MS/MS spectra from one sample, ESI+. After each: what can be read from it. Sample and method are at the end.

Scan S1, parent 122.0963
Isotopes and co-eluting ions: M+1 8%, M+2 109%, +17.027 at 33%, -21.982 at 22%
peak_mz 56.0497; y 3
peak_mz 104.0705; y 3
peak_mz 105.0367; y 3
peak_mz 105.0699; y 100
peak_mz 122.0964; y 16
Ion formula C8H12N+; adduct and structure open. Class: Benzene and substituted derivatives. Retention time: 1473 s. CE 40.
Assigned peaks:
105.0699 C8H9+ (NH3 lost)
122.0964 C8H12N+ (precursor)

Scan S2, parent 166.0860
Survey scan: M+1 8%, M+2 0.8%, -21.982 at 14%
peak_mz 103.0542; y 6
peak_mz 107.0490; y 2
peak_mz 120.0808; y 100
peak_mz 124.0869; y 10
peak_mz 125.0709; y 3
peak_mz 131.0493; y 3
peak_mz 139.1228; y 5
Phenylalanine, NC(Cc1ccccc1)C(=O)O; C9H11NO2, [M+H]+. No standard was run. Retention time: 1471 s. CE 40.
Assigned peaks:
103.0542 C8H7+ (CH5NO2 lost)
120.0808 C8H10N+ phenylalanine immonium
Candidates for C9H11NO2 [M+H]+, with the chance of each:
Phenylalanine, NC(Cc1ccccc1)C(=O)O, p=0.93
other, p=0.07

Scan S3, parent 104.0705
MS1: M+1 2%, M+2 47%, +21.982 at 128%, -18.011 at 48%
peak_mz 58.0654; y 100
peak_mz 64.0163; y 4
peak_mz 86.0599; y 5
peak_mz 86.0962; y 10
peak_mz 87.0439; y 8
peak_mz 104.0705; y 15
Likely formula C4H9NO2 ([M+H]+, ion C4H10NO2+). Retention time: 1468 s. CE 40.
Assigned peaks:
58.0654 C3H8N+ (CH2O2 lost)
86.0599 C4H8NO+ (H2O lost)
87.0439 C4H7O2+ (NH3 lost)
104.0705 C4H10NO2+ (precursor)

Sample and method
Organism or sample type: Mus musculus
Mass spectrometer: Thermo Q Exactive Orbitrap
Preparation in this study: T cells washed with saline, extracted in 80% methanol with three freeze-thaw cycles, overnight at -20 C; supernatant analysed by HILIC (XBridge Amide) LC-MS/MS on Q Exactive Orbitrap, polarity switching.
Material: T cells
Extract: 80% methanol
This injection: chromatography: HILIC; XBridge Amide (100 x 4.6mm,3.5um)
